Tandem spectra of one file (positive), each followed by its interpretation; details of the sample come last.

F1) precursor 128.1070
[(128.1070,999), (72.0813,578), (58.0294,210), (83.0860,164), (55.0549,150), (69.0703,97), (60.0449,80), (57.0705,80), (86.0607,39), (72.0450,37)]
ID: The ion is C7H14NO+. It comes off at 6 s.
Peaks:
- 55.0549: C4H7+
- 57.0705: C4H9+
- 58.0294: C2H4NO+
- 60.0449: C2H6NO+
- 69.0703: C5H9+
- 72.0450: C3H6NO+
- 72.0813: C4H10N+
- 83.0860: C6H11+
- 86.0607: C4H8NO+
- 128.1070: C7H14NO+ (precursor)

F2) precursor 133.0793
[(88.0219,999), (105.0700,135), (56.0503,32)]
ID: Likely formula C5H12N2S ([M+H]+, ion C5H13N2S+). It comes off at 6 s.
Possible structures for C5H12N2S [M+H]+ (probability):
- Tetramethylthiourea, CN(C)C(=S)N(C)C: 0.39
- N,N'-Diethylthiourea, CCNC(=S)NCC: 0.18
- 3-ethyl-1,1-dimethylthiourea, CCNC(=S)N(C)C: 0.06
- something else: 0.37
Peaks:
- 88.0219: C3H6NS+

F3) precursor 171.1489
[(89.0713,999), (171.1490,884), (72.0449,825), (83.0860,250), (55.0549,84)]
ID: Likely formula C9H18N2O ([M+H]+, ion C9H19N2O+). It comes off at 8 s.
Possible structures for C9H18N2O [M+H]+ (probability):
- 3-Cyclohexyl-1,1-dimethylurea, CN(C)C(=O)NC1CCCCC1: 0.28
- something else: 0.72
Peaks:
- 55.0549: C4H7+
- 72.0449: C3H6NO+
- 83.0860: C6H11+
- 89.0713: C3H9N2O+
- 171.1490: C9H19N2O+ (precursor)

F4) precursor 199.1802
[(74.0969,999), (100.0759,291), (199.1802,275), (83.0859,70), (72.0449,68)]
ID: Likely formula C11H22N2O ([M+H]+, ion C11H23N2O+). It comes off at 10 s.
Possible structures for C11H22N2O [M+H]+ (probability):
- 3-cyclohexyl-1,1-diethylurea, CCN(CC)C(=O)NC1CCCCC1: 0.20
- something else: 0.80
Peaks:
- 72.0449: C3H6NO+
- 74.0969: C4H12N+
- 83.0859: C6H11+
- 100.0759: C5H10NO+
- 199.1802: C11H23N2O+ (precursor)

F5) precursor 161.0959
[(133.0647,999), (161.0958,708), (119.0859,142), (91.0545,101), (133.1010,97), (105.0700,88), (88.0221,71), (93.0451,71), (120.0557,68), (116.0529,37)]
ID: The ion is C11H13O+. It comes off at 10 s.
Possible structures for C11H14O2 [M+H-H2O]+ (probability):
- 3-(4-ethylphenyl)propanoic Acid, CCc1ccc(CCC(=O)O)cc1: 0.12
- Ethyl 3-phenylpropionate, CCOC(=O)CCc1ccccc1: 0.06
- something else: 0.82
Peaks:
- 91.0545: C7H7+
- 105.0700: C8H9+
- 119.0859: C9H11+
- 133.0647: C9H9O+
- 133.1010: C10H13+
- 161.0958: C11H13O+ (precursor)

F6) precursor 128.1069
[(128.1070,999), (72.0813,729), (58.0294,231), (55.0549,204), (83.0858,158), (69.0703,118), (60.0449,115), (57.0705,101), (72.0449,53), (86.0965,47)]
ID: The ion is C7H14NO+. It comes off at 11 s.
Peaks:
- 55.0549: C4H7+
- 57.0705: C4H9+
- 58.0294: C2H4NO+
- 60.0449: C2H6NO+
- 69.0703: C5H9+
- 72.0449: C3H6NO+
- 72.0813: C4H10N+
- 83.0858: C6H11+
- 86.0965: C5H12N+
- 128.1070: C7H14NO+ (precursor)

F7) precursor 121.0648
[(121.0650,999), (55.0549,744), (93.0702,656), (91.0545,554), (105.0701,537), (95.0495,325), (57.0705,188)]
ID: The ion is C8H9O+. It comes off at 11 s.
Peaks:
- 55.0549: C4H7+
- 91.0545: C7H7+
- 93.0702: C7H9+
- 95.0495: C6H7O+
- 121.0650: C8H9O+ (precursor)

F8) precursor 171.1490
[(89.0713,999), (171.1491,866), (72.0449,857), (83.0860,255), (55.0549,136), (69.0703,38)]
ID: Likely formula C9H18N2O ([M+H]+, ion C9H19N2O+). It comes off at 13 s.
Possible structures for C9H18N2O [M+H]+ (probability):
- 3-Cyclohexyl-1,1-dimethylurea, CN(C)C(=O)NC1CCCCC1: 0.28
- something else: 0.72
Peaks:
- 55.0549: C4H7+
- 72.0449: C3H6NO+
- 83.0860: C6H11+
- 89.0713: C3H9N2O+
- 171.1491: C9H19N2O+ (precursor)

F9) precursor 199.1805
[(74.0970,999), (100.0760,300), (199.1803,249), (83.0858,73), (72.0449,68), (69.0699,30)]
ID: Likely formula C11H22N2O ([M+H]+, ion C11H23N2O+). It comes off at 15 s.
Possible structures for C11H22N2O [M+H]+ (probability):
- 3-cyclohexyl-1,1-diethylurea, CCN(CC)C(=O)NC1CCCCC1: 0.20
- something else: 0.80
Peaks:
- 72.0449: C3H6NO+
- 74.0970: C4H12N+
- 83.0858: C6H11+
- 100.0760: C5H10NO+
- 199.1803: C11H23N2O+ (precursor)

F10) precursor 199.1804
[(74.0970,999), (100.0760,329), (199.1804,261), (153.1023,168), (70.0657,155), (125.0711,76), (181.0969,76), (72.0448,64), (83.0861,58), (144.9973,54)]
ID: Likely formula C11H22N2O ([M+H]+, ion C11H23N2O+). Class: Organic carbonic acids and derivatives. It comes off at 21 s.
Possible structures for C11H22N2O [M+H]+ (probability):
- 3-cyclohexyl-1,1-diethylurea, CCN(CC)C(=O)NC1CCCCC1: 0.20
- something else: 0.80
Peaks:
- 70.0657: C4H8N+
- 72.0448: C3H6NO+
- 74.0970: C4H12N+
- 83.0861: C6H11+
- 100.0760: C5H10NO+
- 199.1804: C11H23N2O+ (precursor)

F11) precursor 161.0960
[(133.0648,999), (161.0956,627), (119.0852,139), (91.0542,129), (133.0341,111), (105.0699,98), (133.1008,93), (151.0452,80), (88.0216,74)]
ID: The ion is C11H13O+. It comes off at 26 s.
Peaks:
- 91.0542: C7H7+
- 105.0699: C8H9+
- 119.0852: C9H11+
- 133.0648: C9H9O+
- 133.1008: C10H13+
- 161.0956: C11H13O+ (precursor)

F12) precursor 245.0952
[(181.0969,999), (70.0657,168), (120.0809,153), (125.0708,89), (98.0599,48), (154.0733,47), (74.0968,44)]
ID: Likely formula C10H16N2O3S ([M+H]+, ion C10H17N2O3S+). Class: Carboxylic acids and derivatives. It comes off at 28 s.
Possible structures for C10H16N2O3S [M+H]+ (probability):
- Cyclo(L-Pro-OMet), C[S+]([O-])CCC1NC(=O)C2CCCN2C1=O: 0.45
- something else: 0.55
Peaks:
- 70.0657: C4H8N+
- 74.0968: C4H12N+
- 98.0599: C5H8NO+
- 120.0809: C8H10N+
- 125.0708: C6H9N2O+
- 181.0969: C9H13N2O2+

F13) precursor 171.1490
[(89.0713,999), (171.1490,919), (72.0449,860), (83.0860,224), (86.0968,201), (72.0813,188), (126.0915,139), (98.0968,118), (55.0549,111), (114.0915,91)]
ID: Likely formula C9H18N2O ([M+H]+, ion C9H19N2O+). It comes off at 28 s.
Possible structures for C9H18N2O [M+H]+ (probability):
- 3-Cyclohexyl-1,1-dimethylurea, CN(C)C(=O)NC1CCCCC1: 0.38
- something else: 0.62
Peaks:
- 55.0549: C4H7+
- 72.0449: C3H6NO+
- 72.0813: C4H10N+
- 83.0860: C6H11+
- 86.0968: C5H12N+
- 89.0713: C3H9N2O+
- 98.0968: C6H12N+
- 114.0915: C6H12NO+
- 126.0915: C7H12NO+
- 171.1490: C9H19N2O+ (precursor)

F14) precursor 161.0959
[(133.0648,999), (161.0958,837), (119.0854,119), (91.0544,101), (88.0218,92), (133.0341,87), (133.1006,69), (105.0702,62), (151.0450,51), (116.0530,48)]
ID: The ion is C11H13O+. It comes off at 31 s.
Possible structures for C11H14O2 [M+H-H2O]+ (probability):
- 3-(4-ethylphenyl)propanoic Acid, CCc1ccc(CCC(=O)O)cc1: 0.12
- Ethyl 3-phenylpropionate, CCOC(=O)CCc1ccccc1: 0.06
- something else: 0.82
Peaks:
- 91.0544: C7H7+
- 105.0702: C8H9+
- 119.0854: C9H11+
- 133.0648: C9H9O+
- 133.1006: C10H13+
- 161.0958: C11H13O+ (precursor)

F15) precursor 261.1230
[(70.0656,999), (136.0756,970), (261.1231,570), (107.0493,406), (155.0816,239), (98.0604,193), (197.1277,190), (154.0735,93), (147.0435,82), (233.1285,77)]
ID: [M+H]+, C14H16N2O3, N12CCCC1C(O)=NC(Cc1ccc(O)cc1)C2=O, cyclo(tyrosyl-prolyl) [level 2]. It comes off at 31 s.
Peaks:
- 70.0656: C4H8N+ pyrrolinium (proline/pyrrolidine immonium)
- 98.0604: C5H8NO+
- 107.0493: C7H7O+ hydroxybenzyl
- 136.0756: C8H10NO+ tyrosine immonium
- 147.0435: C9H7O2+
- 155.0816: C7H11N2O2+ (*C1N=C(O)C2CCCN2C1=O)
- 233.1285: C13H17N2O2+
- 261.1231: C14H17N2O3+ (precursor)

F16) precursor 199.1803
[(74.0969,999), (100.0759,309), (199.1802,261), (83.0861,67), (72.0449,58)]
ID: Likely formula C11H22N2O ([M+H]+, ion C11H23N2O+). Class: Organic carbonic acids and derivatives. It comes off at 32 s.
Possible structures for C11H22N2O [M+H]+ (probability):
- 3-cyclohexyl-1,1-diethylurea, CCN(CC)C(=O)NC1CCCCC1: 0.20
- something else: 0.80
Peaks:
- 72.0449: C3H6NO+
- 74.0969: C4H12N+
- 83.0861: C6H11+
- 100.0759: C5H10NO+
- 199.1802: C11H23N2O+ (precursor)

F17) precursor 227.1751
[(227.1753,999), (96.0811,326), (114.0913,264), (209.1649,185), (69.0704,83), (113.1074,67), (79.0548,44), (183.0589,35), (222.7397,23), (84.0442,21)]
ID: The ion is C12H23N2O2+. It comes off at 33 s.
Peaks:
- 69.0704: C5H9+
- 79.0548: C6H7+
- 84.0442: C4H6NO+
- 96.0811: C6H10N+
- 113.1074: C6H13N2+
- 114.0913: C6H12NO+
- 209.1649: C12H21N2O+
- 227.1753: C12H23N2O2+ (precursor)

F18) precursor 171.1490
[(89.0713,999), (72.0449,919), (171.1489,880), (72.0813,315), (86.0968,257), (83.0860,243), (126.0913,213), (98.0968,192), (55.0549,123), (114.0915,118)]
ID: Likely formula C9H18N2O ([M+H]+, ion C9H19N2O+). It comes off at 34 s.
Possible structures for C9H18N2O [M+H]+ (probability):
- 3-Cyclohexyl-1,1-dimethylurea, CN(C)C(=O)NC1CCCCC1: 0.37
- something else: 0.63
Peaks:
- 55.0549: C4H7+
- 72.0449: C3H6NO+
- 72.0813: C4H10N+
- 83.0860: C6H11+
- 86.0968: C5H12N+
- 89.0713: C3H9N2O+
- 98.0968: C6H12N+
- 114.0915: C6H12NO+
- 126.0913: C7H12NO+
- 171.1489: C9H19N2O+ (precursor)

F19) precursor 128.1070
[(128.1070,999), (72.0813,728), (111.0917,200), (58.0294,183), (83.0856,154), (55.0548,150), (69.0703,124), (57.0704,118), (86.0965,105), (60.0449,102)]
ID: The ion is C7H14NO+. It comes off at 34 s.
Peaks:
- 55.0548: C4H7+
- 57.0704: C4H9+
- 58.0294: C2H4NO+
- 60.0449: C2H6NO+
- 69.0703: C5H9+
- 72.0813: C4H10N+
- 83.0856: C6H11+
- 86.0965: C5H12N+
- 128.1070: C7H14NO+ (precursor)

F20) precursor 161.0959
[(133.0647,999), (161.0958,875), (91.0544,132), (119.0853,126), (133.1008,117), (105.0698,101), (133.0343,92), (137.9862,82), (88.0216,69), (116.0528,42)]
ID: The ion is C11H13O+. It comes off at 36 s.
Peaks:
- 91.0544: C7H7+
- 105.0698: C8H9+
- 119.0853: C9H11+
- 133.0647: C9H9O+
- 133.1008: C10H13+
- 161.0958: C11H13O+ (precursor)

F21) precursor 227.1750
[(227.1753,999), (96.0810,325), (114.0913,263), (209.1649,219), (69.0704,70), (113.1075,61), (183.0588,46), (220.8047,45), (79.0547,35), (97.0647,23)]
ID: The ion is C12H23N2O2+. It comes off at 38 s.
Peaks:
- 69.0704: C5H9+
- 79.0547: C6H7+
- 96.0810: C6H10N+
- 97.0647: C6H9O+
- 113.1075: C6H13N2+
- 114.0913: C6H12NO+
- 209.1649: C12H21N2O+
- 227.1753: C12H23N2O2+ (precursor)

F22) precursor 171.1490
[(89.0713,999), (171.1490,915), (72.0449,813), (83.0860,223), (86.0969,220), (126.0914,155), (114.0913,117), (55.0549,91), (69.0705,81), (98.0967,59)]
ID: Likely formula C9H18N2O ([M+H]+, ion C9H19N2O+). It comes off at 39 s.
Possible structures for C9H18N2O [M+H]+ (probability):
- 3-Cyclohexyl-1,1-dimethylurea, CN(C)C(=O)NC1CCCCC1: 0.38
- something else: 0.62
Peaks:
- 55.0549: C4H7+
- 69.0705: C5H9+
- 72.0449: C3H6NO+
- 83.0860: C6H11+
- 86.0969: C5H12N+
- 89.0713: C3H9N2O+
- 98.0967: C6H12N+
- 114.0913: C6H12NO+
- 126.0914: C7H12NO+
- 171.1490: C9H19N2O+ (precursor)

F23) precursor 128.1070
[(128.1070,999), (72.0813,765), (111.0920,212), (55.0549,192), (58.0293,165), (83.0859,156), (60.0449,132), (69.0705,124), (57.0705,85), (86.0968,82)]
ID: The ion is C7H14NO+. It comes off at 40 s.
Peaks:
- 55.0549: C4H7+
- 57.0705: C4H9+
- 58.0293: C2H4NO+
- 60.0449: C2H6NO+
- 69.0705: C5H9+
- 72.0813: C4H10N+
- 83.0859: C6H11+
- 86.0968: C5H12N+
- 128.1070: C7H14NO+ (precursor)

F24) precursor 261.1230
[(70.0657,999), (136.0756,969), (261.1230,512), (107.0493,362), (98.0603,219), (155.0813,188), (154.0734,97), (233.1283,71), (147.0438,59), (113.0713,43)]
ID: C14H16N2O3, seen as [M+H]+. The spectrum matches cyclo(tyrosyl-prolyl), O=C1C(Cc2ccc(O)cc2)N=C(O)C2CCCN12 (MSI level 2). Regioisomers cannot be ruled out by MS2. It comes off at 42 s.
Peaks:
- 70.0657: C4H8N+ pyrrolinium (proline/pyrrolidine immonium)
- 98.0603: C5H8NO+
- 107.0493: C7H7O+ hydroxybenzyl
- 113.0713: C5H9N2O+
- 136.0756: C8H10NO+ tyrosine immonium
- 147.0438: C9H7O2+
- 155.0813: C7H11N2O2+ (*C1N=C(O)C2CCCN2C1=O)
- 233.1283: C13H17N2O2+
- 261.1230: C14H17N2O3+ (precursor)

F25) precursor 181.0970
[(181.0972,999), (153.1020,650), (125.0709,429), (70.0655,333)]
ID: The ion is C9H13N2O2+. May be an in-source fragment. It comes off at 42 s.
Peaks:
- 70.0655: C4H8N+
- 125.0709: C6H9N2O+
- 153.1020: C8H13N2O+
- 181.0972: C9H13N2O2+ (precursor)

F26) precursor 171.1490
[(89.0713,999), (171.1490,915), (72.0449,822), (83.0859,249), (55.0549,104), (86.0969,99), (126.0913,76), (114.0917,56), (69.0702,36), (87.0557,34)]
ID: Likely formula C9H18N2O ([M+H]+, ion C9H19N2O+). It comes off at 45 s.
Possible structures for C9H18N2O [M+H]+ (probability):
- 3-Cyclohexyl-1,1-dimethylurea, CN(C)C(=O)NC1CCCCC1: 0.38
- something else: 0.62
Peaks:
- 55.0549: C4H7+
- 72.0449: C3H6NO+
- 83.0859: C6H11+
- 86.0969: C5H12N+
- 89.0713: C3H9N2O+
- 114.0917: C6H12NO+
- 126.0913: C7H12NO+
- 171.1490: C9H19N2O+ (precursor)

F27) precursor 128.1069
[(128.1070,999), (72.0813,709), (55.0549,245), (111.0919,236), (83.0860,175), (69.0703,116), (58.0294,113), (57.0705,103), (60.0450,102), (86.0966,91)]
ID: The ion is C7H14NO+. It comes off at 46 s.
Peaks:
- 55.0549: C4H7+
- 57.0705: C4H9+
- 58.0294: C2H4NO+
- 60.0450: C2H6NO+
- 69.0703: C5H9+
- 72.0813: C4H10N+
- 83.0860: C6H11+
- 86.0966: C5H12N+
- 128.1070: C7H14NO+ (precursor)

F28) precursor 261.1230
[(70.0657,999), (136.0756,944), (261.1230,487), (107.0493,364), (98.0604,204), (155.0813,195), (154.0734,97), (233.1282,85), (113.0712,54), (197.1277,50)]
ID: [M+H]+ of cyclo(tyrosyl-prolyl) (C14H16N2O3); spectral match. O=C1C(Cc2ccc(O)cc2)N=C(O)C2CCCN12 Stereochemistry is not determined. It comes off at 47 s.
Peaks:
- 70.0657: C4H8N+ pyrrolinium (proline/pyrrolidine immonium)
- 98.0604: C5H8NO+
- 107.0493: C7H7O+ hydroxybenzyl
- 113.0712: C5H9N2O+
- 136.0756: C8H10NO+ tyrosine immonium
- 155.0813: C7H11N2O2+ (*C1N=C(O)C2CCCN2C1=O)
- 233.1282: C13H17N2O2+
- 261.1230: C14H17N2O3+ (precursor)

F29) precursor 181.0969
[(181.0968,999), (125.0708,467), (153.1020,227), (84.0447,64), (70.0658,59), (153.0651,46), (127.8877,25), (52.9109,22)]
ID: The ion is C9H13N2O2+. May be an in-source fragment. It comes off at 47 s.
Peaks:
- 70.0658: C4H8N+
- 84.0447: C4H6NO+
- 125.0708: C6H9N2O+
- 153.0651: C7H9N2O2+
- 153.1020: C8H13N2O+
- 181.0968: C9H13N2O2+ (precursor)

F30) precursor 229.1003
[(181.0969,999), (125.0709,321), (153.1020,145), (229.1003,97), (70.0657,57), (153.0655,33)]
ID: The ion is C10H17N2O2S+. It comes off at 49 s.
Peaks:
- 70.0657: C4H8N+
- 125.0709: C6H9N2O+
- 153.1020: C8H13N2O+
- 181.0969: C9H13N2O2+
- 229.1003: C10H17N2O2S+ (precursor)

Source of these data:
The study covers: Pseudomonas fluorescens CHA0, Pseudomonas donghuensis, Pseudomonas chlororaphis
MS platform: Q Exactive HF
Preparation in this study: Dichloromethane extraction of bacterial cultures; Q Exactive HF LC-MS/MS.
Extract: dichloromethane
Project: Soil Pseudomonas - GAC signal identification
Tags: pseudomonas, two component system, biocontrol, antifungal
